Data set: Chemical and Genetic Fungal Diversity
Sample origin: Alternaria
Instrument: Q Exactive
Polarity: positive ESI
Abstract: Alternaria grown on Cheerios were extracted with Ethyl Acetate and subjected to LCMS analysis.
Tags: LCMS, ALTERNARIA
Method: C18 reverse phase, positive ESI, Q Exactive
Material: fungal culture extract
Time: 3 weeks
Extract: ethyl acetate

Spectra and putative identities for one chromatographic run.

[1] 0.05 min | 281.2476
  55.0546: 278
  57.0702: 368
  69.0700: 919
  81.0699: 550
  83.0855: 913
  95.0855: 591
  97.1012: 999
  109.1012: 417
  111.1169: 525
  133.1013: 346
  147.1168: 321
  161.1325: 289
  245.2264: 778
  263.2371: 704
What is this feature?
The ion is C18H33O2+. Estimated probability 1.00.
Fragment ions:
  263.2371 = C18H31O+ loss of H2O
  245.2264 = C18H29+ loss of 2 H2O
  147.1168 = C11H15+
  133.1013 = C10H13+
  111.1169 = C8H15+
  109.1012 = C8H13+
  97.1012 = C7H13+
  95.0855 = C7H11+
  83.0855 = C6H11+
  81.0699 = C6H9+
  69.0700 = C5H9+
  57.0702 = C4H9+
  55.0546 = C4H7+

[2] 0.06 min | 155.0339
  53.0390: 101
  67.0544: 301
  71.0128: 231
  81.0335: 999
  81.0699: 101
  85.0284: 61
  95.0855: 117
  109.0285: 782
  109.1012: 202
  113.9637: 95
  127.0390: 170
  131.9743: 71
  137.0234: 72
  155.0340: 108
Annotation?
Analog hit: 2-(hydroxymethyl)benzoic acid | O=C(O)c1ccccc1CO | [M+H]+ | delta +1.9793 | +O -CH2. Likely C7H6O4, observed as [M+H]+. The formula is firmer than the structure.
Fragment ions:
  155.0340 = C7H7O4+ precursor
  137.0234 = C7H5O3+ loss of H2O
  127.0390 = C6H7O3+ loss of CO
  109.0285 = C6H5O2+ loss of CH2O2
  85.0284 = C4H5O2+ loss of C3H2O2
  81.0335 = C5H5O+ loss of C2H2O3
  71.0128 = C3H3O2+ loss of C4H4O2
  67.0544 = C5H7+ loss of C2O4
  53.0390 = C4H5+

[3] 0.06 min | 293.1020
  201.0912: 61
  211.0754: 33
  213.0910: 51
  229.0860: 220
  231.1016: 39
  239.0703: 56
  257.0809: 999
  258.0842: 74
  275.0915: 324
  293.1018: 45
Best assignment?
Putatively Altenuene (C15H16O6, [M+H]+): O=C1OC2(C)CC(O)C(O)C=C2c2cc(OC)cc(O)c21.
Fragment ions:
  293.1018 = C15H17O6+ precursor
  275.0915 = C15H15O5+ loss of H2O
  257.0809 = C15H13O4+ loss of 2 H2O
  239.0703 = C15H11O3+ loss of 3 H2O
  231.1016 = C14H15O3+ loss of CH2O3
  229.0860 = C14H13O3+ loss of CH2O2 + H2O
  213.0910 = C14H13O2+ loss of CH4O4
  211.0754 = C14H11O2+ loss of CH6O4
  201.0912 = C13H13O2+ loss of C2H4O4

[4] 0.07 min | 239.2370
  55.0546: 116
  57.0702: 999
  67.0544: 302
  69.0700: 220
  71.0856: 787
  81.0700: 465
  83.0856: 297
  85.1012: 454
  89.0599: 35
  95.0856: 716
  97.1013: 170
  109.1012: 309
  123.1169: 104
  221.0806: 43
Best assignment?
The ion is C16H31O+. Estimated probability 1.00.
Fragment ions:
  123.1169 = C9H15+
  109.1012 = C8H13+
  97.1013 = C7H13+
  95.0856 = C7H11+
  85.1012 = C6H13+
  83.0856 = C6H11+
  81.0700 = C6H9+
  71.0856 = C5H11+
  69.0700 = C5H9+
  67.0544 = C5H7+
  57.0702 = C4H9+
  55.0546 = C4H7+

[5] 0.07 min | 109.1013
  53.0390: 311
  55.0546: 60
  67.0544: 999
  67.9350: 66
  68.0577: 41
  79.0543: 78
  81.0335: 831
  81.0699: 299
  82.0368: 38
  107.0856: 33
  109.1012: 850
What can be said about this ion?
The ion is C8H13+. Estimated probability 1.00.
Fragment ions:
  109.1012 = C8H13+ precursor
  81.0699 = C6H9+ loss of C2H4
  79.0543 = C6H7+ loss of C2H6
  67.0544 = C5H7+ loss of C3H6
  55.0546 = C4H7+ loss of C4H6
  53.0390 = C4H5+ loss of C4H8

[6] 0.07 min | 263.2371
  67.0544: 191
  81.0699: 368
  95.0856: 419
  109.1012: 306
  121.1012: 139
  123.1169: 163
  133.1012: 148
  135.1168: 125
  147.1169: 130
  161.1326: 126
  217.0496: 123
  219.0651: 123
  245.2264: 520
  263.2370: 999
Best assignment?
The ion is C18H31O+. Likely class: Fatty Acyls. Estimated probability 1.00.
Fragment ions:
  263.2370 = C18H31O+ precursor
  245.2264 = C18H29+ loss of H2O
  161.1326 = C12H17+
  147.1169 = C11H15+
  135.1168 = C10H15+
  133.1012 = C10H13+
  123.1169 = C9H15+
  121.1012 = C9H13+
  109.1012 = C8H13+
  95.0856 = C7H11+
  81.0699 = C6H9+
  67.0544 = C5H7+

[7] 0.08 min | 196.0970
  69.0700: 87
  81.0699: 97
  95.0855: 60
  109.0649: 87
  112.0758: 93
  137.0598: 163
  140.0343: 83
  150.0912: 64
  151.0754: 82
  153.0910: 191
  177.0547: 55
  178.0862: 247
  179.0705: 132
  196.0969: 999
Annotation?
The ion is C10H14NO3+. Estimated probability 1.00.
Fragment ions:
  196.0969 = C10H14NO3+ precursor
  179.0705 = C10H11O3+ loss of NH3
  178.0862 = C10H12NO2+ loss of H2O
  153.0910 = C9H13O2+ loss of HNCO
  151.0754 = C9H11O2+ loss of CH3NO
  150.0912 = C9H12NO+ loss of CH2O2
  140.0343 = C6H6NO3+ loss of C4H8
  137.0598 = C8H9O2+ loss of C2H5NO
  112.0758 = C6H10NO+ loss of C4H4O2
  109.0649 = C7H9O+ loss of C3H5NO2
  95.0855 = C7H11+
  81.0699 = C6H9+
  69.0700 = C5H9+

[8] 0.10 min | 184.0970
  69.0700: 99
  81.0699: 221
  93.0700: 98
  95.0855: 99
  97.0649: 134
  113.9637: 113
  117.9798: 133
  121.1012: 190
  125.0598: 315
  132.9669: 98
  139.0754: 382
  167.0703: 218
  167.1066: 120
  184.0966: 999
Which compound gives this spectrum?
The ion is C9H14NO3+. Estimated probability 1.00.
Fragment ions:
  184.0966 = C9H14NO3+ precursor
  167.0703 = C9H11O3+ loss of NH3
  139.0754 = C8H11O2+ loss of CH3NO
  125.0598 = C7H9O2+ loss of C2H5NO
  97.0649 = C6H9O+ loss of C3H5NO2
  95.0855 = C7H11+ loss of C2H3NO3
  93.0700 = C7H9+ loss of C2H5NO3
  81.0699 = C6H9+
  69.0700 = C5H9+

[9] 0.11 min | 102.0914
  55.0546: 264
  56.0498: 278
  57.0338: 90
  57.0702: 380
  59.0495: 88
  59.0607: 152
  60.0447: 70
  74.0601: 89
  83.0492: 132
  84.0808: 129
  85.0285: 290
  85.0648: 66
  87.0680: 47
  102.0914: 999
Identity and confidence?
The ion is C5H12NO+. Estimated probability 1.00.
Fragment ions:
  102.0914 = C5H12NO+ precursor
  85.0648 = C5H9O+ loss of NH3
  84.0808 = C5H10N+ loss of H2O
  74.0601 = C3H8NO+ loss of C2H4
  60.0447 = C2H6NO+ loss of C3H6
  59.0495 = C3H7O+ loss of C2H5N
  57.0702 = C4H9+ loss of CH3NO
  57.0338 = C3H5O+ loss of C2H7N
  56.0498 = C3H6N+ loss of C2H6O
  55.0546 = C4H7+ loss of CH5NO

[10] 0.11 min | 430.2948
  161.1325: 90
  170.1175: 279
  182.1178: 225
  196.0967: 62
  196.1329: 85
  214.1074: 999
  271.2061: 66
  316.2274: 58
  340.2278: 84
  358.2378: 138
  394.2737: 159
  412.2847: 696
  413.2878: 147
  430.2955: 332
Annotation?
Level 2: C26H39NO4 | [M+H]+ | CC1CC(C)C2C(C=CC(C3(C)OC3C)C2C(=O)c2c(O)c(C(C)CC)n(C)c2O)C1 A positional isomer or stereoisomer could give the same spectrum.
Fragment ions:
  430.2955 = C26H40NO4+ precursor
  412.2847 = C26H38NO3+ loss of H2O
  394.2737 = C26H36NO2+ loss of 2 H2O
  358.2378 = C22H32NO3+ (piece *C1C=CC2CC(C)CC(C)C2C1C(=O)c1c(O)c(C(C)CC)n(C)c1O)
  340.2278 = C22H30NO2+ loss of C4H10O2
  316.2274 = C20H30NO2+
  214.1074 = C10H16NO4+
  196.1329 = C11H18NO2+
  196.0967 = C10H14NO3+ (piece *C(=O)c1c(O)c(C(C)CC)n(C)c1O)
  182.1178 = C10H16NO2+
  170.1175 = C9H16NO2+ (piece *c1c(O)c(C(C)CC)n(C)c1O)
  161.1325 = C12H17+

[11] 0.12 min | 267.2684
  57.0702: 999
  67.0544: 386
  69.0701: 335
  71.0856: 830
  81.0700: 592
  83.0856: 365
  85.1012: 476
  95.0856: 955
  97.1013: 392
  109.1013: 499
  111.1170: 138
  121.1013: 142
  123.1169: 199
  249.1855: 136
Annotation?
C18H35O+; most likely C18H34O as [M+H]+. No structure assigned. Estimated probability 0.70.
Chance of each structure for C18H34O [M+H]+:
  octadec-1-yn-3-ol, C#CC(O)CCCCCCCCCCCCCCC: 0.05
  octadec-1-en-5-one, C=CCCC(=O)CCCCCCCCCCCCC: 0.05
  octadec-17-en-6-one, C=CCCCCCCCCCCC(=O)CCCCC: 0.04
  not listed: 0.86
Fragment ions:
  123.1169 = C9H15+
  121.1013 = C9H13+
  111.1170 = C8H15+
  109.1013 = C8H13+
  97.1013 = C7H13+
  95.0856 = C7H11+
  85.1012 = C6H13+
  83.0856 = C6H11+
  81.0700 = C6H9+
  71.0856 = C5H11+
  69.0701 = C5H9+
  67.0544 = C5H7+
  57.0702 = C4H9+

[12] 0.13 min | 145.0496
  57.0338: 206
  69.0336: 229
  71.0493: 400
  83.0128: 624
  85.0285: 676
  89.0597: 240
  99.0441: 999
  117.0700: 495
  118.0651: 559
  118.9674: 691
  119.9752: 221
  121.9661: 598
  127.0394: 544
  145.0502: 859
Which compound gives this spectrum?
The ion is C6H9O4+. Estimated probability 1.00.
Fragment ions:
  145.0502 = C6H9O4+ precursor
  127.0394 = C6H7O3+ loss of H2O
  99.0441 = C5H7O2+ loss of CH2O2
  89.0597 = C4H9O2+ loss of C2O2
  85.0285 = C4H5O2+ loss of C2H4O2
  83.0128 = C4H3O2+ loss of C2H6O2
  71.0493 = C4H7O+ loss of C2H2O3
  69.0336 = C4H5O+ loss of C2H4O3
  57.0338 = C3H5O+ loss of C3H4O3

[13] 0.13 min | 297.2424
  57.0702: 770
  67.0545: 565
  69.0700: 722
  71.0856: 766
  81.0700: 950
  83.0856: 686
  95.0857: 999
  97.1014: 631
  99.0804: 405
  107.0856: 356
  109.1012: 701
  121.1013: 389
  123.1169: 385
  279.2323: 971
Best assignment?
The ion is C18H33O3+. Estimated probability 1.00.
Fragment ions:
  279.2323 = C18H31O2+ loss of H2O
  123.1169 = C9H15+
  121.1013 = C9H13+
  109.1012 = C8H13+
  107.0856 = C8H11+
  99.0804 = C6H11O+
  97.1014 = C7H13+
  95.0857 = C7H11+
  83.0856 = C6H11+
  81.0700 = C6H9+
  71.0856 = C5H11+
  69.0700 = C5H9+
  67.0545 = C5H7+
  57.0702 = C4H9+

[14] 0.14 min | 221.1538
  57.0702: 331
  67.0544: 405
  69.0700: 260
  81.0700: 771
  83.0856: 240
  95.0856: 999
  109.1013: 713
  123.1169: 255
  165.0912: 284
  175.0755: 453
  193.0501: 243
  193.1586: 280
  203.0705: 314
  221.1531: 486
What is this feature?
The ion is C14H21O2+. Estimated probability 1.00.
Fragment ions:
  221.1531 = C14H21O2+ precursor
  193.1586 = C13H21O+ loss of CO
  165.0912 = C10H13O2+ loss of C4H8
  123.1169 = C9H15+ loss of C5H6O2
  109.1013 = C8H13+
  95.0856 = C7H11+
  83.0856 = C6H11+
  81.0700 = C6H9+
  69.0700 = C5H9+
  67.0544 = C5H7+
  57.0702 = C4H9+

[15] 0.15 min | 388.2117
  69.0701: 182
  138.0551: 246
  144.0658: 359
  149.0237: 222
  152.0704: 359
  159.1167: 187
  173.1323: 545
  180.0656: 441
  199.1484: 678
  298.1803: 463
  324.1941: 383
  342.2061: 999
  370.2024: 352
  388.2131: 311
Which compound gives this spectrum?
C22H30NO5+; most likely C22H29NO5 as [M+H]+. No structure assigned. Estimated probability 0.92.
Fragment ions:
  388.2131 = C22H30NO5+ precursor
  370.2024 = C22H28NO4+ loss of H2O
  342.2061 = C21H28NO3+ loss of CH2O2
  324.1941 = C18H28O5+•
  298.1803 = C19H24NO2+ loss of C3H6O3
  199.1484 = C15H19+
  180.0656 = C9H10NO3+
  173.1323 = C13H17+
  159.1167 = C12H15+
  152.0704 = C8H10NO2+
  149.0237 = C8H5O3+
  144.0658 = C6H10NO3+
  138.0551 = C7H8NO2+
  69.0701 = C5H9+

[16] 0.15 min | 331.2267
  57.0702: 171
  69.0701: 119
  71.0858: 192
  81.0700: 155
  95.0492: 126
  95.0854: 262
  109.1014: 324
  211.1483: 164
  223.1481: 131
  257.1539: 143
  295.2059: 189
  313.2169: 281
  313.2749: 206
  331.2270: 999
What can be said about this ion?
The ion is C21H31O3+. Estimated probability 1.00.
Fragment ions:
  331.2270 = C21H31O3+ precursor
  313.2169 = C21H29O2+ loss of H2O
  295.2059 = C21H27O+ loss of 2 H2O
  257.1539 = C17H21O2+ loss of C4H10O
  211.1483 = C16H19+
  109.1014 = C8H13+
  95.0854 = C7H11+
  95.0492 = C6H7O+
  81.0700 = C6H9+
  71.0858 = C5H11+
  69.0701 = C5H9+
  57.0702 = C4H9+

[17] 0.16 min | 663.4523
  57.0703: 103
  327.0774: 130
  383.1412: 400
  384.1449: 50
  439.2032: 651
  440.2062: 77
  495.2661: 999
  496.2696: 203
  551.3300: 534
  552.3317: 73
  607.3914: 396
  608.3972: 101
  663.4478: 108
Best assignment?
Tris(2,4-di-tert-butylphenyl)phosphate, C42H63O4P, [M+H]+, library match (level 2). SMILES CC(C)(C)c1ccc(OP(=O)(Oc2ccc(C(C)(C)C)cc2C(C)(C)C)Oc2ccc(C(C)(C)C)cc2C(C)(C)C)c(C(C)(C)C)c1.
Fragment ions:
  663.4478 = C42H64O4P+ precursor
  607.3914 = C38H56O4P+ loss of C4H8
  551.3300 = C34H48O4P+
  495.2661 = C30H40O4P+
  439.2032 = C26H32O4P+
  383.1412 = C22H24O4P+
  327.0774 = C18H16O4P+

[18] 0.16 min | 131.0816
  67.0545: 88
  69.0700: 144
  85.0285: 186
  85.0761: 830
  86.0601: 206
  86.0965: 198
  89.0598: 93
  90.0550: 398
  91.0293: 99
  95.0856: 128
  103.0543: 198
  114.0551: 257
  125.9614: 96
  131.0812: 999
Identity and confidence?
The ion is C5H11N2O2+. Estimated probability 1.00.
Fragment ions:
  131.0812 = C5H11N2O2+ precursor
  114.0551 = C5H8NO2+ loss of NH3
  90.0550 = C3H8NO2+ loss of C2H3N
  89.0598 = C4H9O2+ loss of CH2N2
  86.0601 = C4H8NO+ loss of CH3NO
  85.0761 = C4H9N2+ loss of CH2O2
  85.0285 = C4H5O2+ loss of CH6N2

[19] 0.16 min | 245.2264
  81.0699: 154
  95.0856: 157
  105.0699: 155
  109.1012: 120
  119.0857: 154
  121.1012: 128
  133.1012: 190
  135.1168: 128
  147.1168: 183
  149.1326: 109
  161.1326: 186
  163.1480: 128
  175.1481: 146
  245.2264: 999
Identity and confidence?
Formula only (level 4): ion C18H29+; adduct uncertain.
Fragment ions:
  245.2264 = C18H29+ precursor
  175.1481 = C13H19+ loss of C5H10
  163.1480 = C12H19+ loss of C6H10
  161.1326 = C12H17+ loss of C6H12
  149.1326 = C11H17+ loss of C7H12
  147.1168 = C11H15+ loss of C7H14
  135.1168 = C10H15+
  133.1012 = C10H13+
  121.1012 = C9H13+
  119.0857 = C9H11+
  109.1012 = C8H13+
  105.0699 = C8H9+
  95.0856 = C7H11+
  81.0699 = C6H9+

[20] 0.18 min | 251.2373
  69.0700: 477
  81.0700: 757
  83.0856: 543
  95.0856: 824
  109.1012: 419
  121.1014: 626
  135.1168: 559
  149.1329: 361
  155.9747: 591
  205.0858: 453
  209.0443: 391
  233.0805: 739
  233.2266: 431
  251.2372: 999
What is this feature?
The ion is C17H31O+. Estimated probability 1.00.
Fragment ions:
  251.2372 = C17H31O+ precursor
  233.2266 = C17H29+ loss of H2O
  149.1329 = C11H17+
  135.1168 = C10H15+
  121.1014 = C9H13+
  109.1012 = C8H13+
  95.0856 = C7H11+
  83.0856 = C6H11+
  81.0700 = C6H9+
  69.0700 = C5H9+

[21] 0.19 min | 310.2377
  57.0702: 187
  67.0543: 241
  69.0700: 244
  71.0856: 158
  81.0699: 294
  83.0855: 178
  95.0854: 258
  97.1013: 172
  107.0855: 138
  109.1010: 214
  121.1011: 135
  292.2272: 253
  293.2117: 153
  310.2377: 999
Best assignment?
The ion is C18H32NO3+. Estimated probability 1.00.
Fragment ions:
  310.2377 = C18H32NO3+ precursor
  293.2117 = C18H29O3+ loss of NH3
  292.2272 = C18H30NO2+ loss of H2O
  121.1011 = C9H13+
  109.1010 = C8H13+
  107.0855 = C8H11+
  97.1013 = C7H13+
  95.0854 = C7H11+
  83.0855 = C6H11+
  81.0699 = C6H9+
  71.0856 = C5H11+
  69.0700 = C5H9+
  67.0543 = C5H7+
  57.0702 = C4H9+

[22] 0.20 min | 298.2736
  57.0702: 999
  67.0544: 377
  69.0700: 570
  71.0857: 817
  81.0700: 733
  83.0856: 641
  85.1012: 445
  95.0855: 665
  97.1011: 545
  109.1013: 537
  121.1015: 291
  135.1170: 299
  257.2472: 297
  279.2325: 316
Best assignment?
The ion is C18H36NO2+. Estimated probability 1.00.
Fragment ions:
  257.2472 = C16H33O2+ loss of C2H3N
  135.1170 = C10H15+
  121.1015 = C9H13+
  109.1013 = C8H13+
  97.1011 = C7H13+
  95.0855 = C7H11+
  85.1012 = C6H13+
  83.0856 = C6H11+
  81.0700 = C6H9+
  71.0857 = C5H11+
  69.0700 = C5H9+
  67.0544 = C5H7+
  57.0702 = C4H9+

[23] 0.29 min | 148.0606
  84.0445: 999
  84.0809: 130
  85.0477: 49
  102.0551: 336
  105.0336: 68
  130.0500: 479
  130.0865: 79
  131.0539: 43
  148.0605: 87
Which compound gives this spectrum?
[M+H]+, C5H9NO4, NC(CCC(=O)O)C(=O)O, glutamic acid [level 2] Stereochemistry is not determined.
Fragment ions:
  148.0605 = C5H10NO4+ precursor
  130.0500 = C5H8NO3+ loss of H2O
  102.0551 = C4H8NO2+ loss of CH2O2
  84.0445 = C4H6NO+ loss of CH2O2 + H2O

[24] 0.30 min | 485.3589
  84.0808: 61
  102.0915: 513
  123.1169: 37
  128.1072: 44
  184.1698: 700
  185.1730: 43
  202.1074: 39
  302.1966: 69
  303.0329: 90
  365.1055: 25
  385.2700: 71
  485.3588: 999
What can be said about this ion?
C26H49N2O6+; most likely C26H48N2O6 as [M+H]+. No structure assigned. Estimated probability 0.99.
Chance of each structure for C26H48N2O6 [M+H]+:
  CC1(C)CC(OC(=O)CCC(=O)OC2CC(C)(C)N(CCO)C(C)(C)C2)CC(C)(C)N1CCO: 0.31
  CC1(C)CC(O)CC(C)(C)N1CCOC(=O)CCC(=O)OCCN1C(C)(C)CC(O)CC1(C)C (in silico): 0.05
  CCON1C(C)(C)CC(OC(=O)CCC(=O)OC2CC(C)(C)N(OCC)C(C)(C)C2)CC1(C)C: 0.04
  CC(O)N1C(C)(C)CC(OC(=O)CCC(=O)OC2CC(C)(C)N(C(C)O)C(C)(C)C2)CC1(C)C: 0.03
  not listed: 0.57
Fragment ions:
  485.3588 = C26H49N2O6+ precursor
  385.2700 = C20H37N2O5+
  302.1966 = C15H28NO5+
  202.1074 = C9H16NO4+
  184.1698 = C11H22NO+
  128.1072 = C7H14NO+
  123.1169 = C9H15+
  102.0915 = C5H12NO+
  84.0808 = C5H10N+

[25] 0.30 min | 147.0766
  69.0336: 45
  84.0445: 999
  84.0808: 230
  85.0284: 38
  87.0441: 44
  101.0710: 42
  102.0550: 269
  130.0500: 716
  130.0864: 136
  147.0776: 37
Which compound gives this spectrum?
Putatively Glutamine (C5H10N2O3, [M+H]+): N=C(O)CCC(N)C(=O)O.
Fragment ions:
  147.0776 = C5H11N2O3+ precursor
  130.0500 = C5H8NO3+ loss of NH3
  102.0550 = C4H8NO2+ loss of CH3NO
  101.0710 = C4H9N2O+ loss of CH2O2
  85.0284 = C4H5O2+ loss of CH6N2O
  84.0445 = C4H6NO+ loss of CH5NO2

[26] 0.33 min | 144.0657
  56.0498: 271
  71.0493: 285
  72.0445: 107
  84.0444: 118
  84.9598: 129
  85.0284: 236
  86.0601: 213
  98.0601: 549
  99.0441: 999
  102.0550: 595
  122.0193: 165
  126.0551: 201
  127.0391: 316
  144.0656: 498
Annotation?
The ion is C6H10NO3+. May be an in-source fragment. Estimated probability 0.99.
Fragment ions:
  144.0656 = C6H10NO3+ precursor
  127.0391 = C6H7O3+ loss of NH3
  126.0551 = C6H8NO2+ loss of H2O
  102.0550 = C4H8NO2+ loss of C2H2O
  99.0441 = C5H7O2+ loss of CH3NO
  98.0601 = C5H8NO+ loss of CH2O2
  86.0601 = C4H8NO+ loss of C2H2O2
  85.0284 = C4H5O2+ loss of C2H5NO
  84.0444 = C4H6NO+ loss of C2H4O2
  72.0445 = C3H6NO+ loss of C3H4O2
  71.0493 = C4H7O+ loss of C2H3NO2
  56.0498 = C3H6N+ loss of C3H4O3

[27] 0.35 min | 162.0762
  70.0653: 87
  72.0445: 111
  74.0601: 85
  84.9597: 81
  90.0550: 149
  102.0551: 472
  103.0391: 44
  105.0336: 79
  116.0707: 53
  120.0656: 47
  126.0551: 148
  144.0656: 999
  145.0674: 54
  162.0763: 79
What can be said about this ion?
C6H12NO4+; most likely C6H11NO4 as [M+H]+. No structure assigned. Estimated probability 0.91.
Fragment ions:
  162.0763 = C6H12NO4+ precursor
  144.0656 = C6H10NO3+ loss of H2O
  126.0551 = C6H8NO2+ loss of 2 H2O
  120.0656 = C4H10NO3+ loss of C2H2O
  116.0707 = C5H10NO2+ loss of CH2O2
  103.0391 = C4H7O3+ loss of C2H5NO
  102.0551 = C4H8NO2+ loss of C2H4O2
  90.0550 = C3H8NO2+ loss of C3H4O2
  74.0601 = C3H8NO+ loss of C3H4O3
  72.0445 = C3H6NO+ loss of C3H6O3
  70.0653 = C4H8N+ loss of C2H4O4

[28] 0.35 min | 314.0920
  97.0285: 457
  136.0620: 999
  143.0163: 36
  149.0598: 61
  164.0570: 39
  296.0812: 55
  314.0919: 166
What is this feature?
[M+H]+ of 5'-Deoxy-5'-(methylsulfinyl)adenosine (C11H15N5O4S); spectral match. O1C(CS(C)=O)C(O)C(O)C1n1cnc2c(N)ncnc21 A positional isomer or stereoisomer could give the same spectrum.
Fragment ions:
  314.0919 = C11H16N5O4S+ precursor
  164.0570 = C6H6N5O+
  143.0163 = C6H7O2S+
  136.0620 = C5H6N5+ protonated adenine
  97.0285 = C5H5O2+

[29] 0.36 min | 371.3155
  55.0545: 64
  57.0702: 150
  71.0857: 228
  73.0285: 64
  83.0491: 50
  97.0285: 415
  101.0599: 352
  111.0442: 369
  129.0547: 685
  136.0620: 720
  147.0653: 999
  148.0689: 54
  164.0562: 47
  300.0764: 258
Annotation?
C22H43O4+; most likely C22H42O4 as [M+H]+. No structure assigned. Estimated probability 0.99.
Chance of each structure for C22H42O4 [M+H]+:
  Di(2-ethylhexyl) adipate, CCCCC(CC)COC(=O)CCCCC(=O)OCC(CC)CCCC: 0.33
  Dioctyl adipate, CCCCCCCCOC(=O)CCCCC(=O)OCCCCCCCC: 0.08
  dioctan-2-yl hexanedioate, CCCCCCC(C)OC(=O)CCCCC(=O)OC(C)CCCCCC: 0.04
  not listed: 0.55
Fragment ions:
  147.0653 = C6H11O4+
  129.0547 = C6H9O3+
  111.0442 = C6H7O2+
  101.0599 = C5H9O2+
  97.0285 = C5H5O2+
  83.0491 = C5H7O+
  73.0285 = C3H5O2+
  71.0857 = C5H11+
  57.0702 = C4H9+
  55.0545 = C4H7+

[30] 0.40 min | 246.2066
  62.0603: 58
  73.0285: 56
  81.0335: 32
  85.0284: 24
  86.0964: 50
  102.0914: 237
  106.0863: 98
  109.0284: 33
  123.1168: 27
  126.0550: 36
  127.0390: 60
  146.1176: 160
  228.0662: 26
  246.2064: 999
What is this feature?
The ion is C13H28NO3+. Estimated probability 0.94.
Fragment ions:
  246.2064 = C13H28NO3+ precursor
  146.1176 = C7H16NO2+
  123.1168 = C9H15+
  106.0863 = C4H12NO2+
  102.0914 = C5H12NO+
  86.0964 = C5H12N+
  85.0284 = C4H5O2+
  81.0335 = C5H5O+
  73.0285 = C3H5O2+
  62.0603 = C2H8NO+

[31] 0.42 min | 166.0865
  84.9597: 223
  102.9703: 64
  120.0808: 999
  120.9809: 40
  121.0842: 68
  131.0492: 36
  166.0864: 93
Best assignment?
The ion is C9H12NO2+. Estimated probability 1.00.
Fragment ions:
  166.0864 = C9H12NO2+ precursor
  120.0808 = C8H10N+ loss of CH2O2

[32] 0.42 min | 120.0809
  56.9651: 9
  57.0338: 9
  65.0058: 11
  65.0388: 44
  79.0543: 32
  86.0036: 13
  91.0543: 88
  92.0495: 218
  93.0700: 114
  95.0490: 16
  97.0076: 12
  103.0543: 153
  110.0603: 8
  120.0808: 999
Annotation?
The ion is C8H10N+. Estimated probability 1.00. Co-elutes with 31, which gives this ion as a fragment: possibly formed in the source.
Fragment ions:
  120.0808 = C8H10N+ precursor
  103.0543 = C8H7+ loss of NH3
  93.0700 = C7H9+ loss of HCN
  92.0495 = C6H6N+ loss of C2H4
  91.0543 = C7H7+ loss of CH3N
  79.0543 = C6H7+ loss of C2H3N
  65.0388 = C5H5+ loss of C3H5N

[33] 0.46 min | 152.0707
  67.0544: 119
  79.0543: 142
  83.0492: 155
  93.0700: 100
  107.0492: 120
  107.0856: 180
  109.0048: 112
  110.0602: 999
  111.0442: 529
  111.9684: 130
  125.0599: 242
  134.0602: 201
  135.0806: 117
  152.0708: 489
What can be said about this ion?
The ion is C8H10NO2+. Estimated probability 1.00.
Fragment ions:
  152.0708 = C8H10NO2+ precursor
  134.0602 = C8H8NO+ loss of H2O
  125.0599 = C7H9O2+ loss of HCN
  111.0442 = C6H7O2+ loss of C2H3N
  110.0602 = C6H8NO+ loss of C2H2O
  107.0492 = C7H7O+ loss of CH3NO
  93.0700 = C7H9+ loss of CHNO2
  83.0492 = C5H7O+ loss of C3H3NO
  79.0543 = C6H7+ loss of C2H3NO2
  67.0544 = C5H7+ loss of C3H3NO2
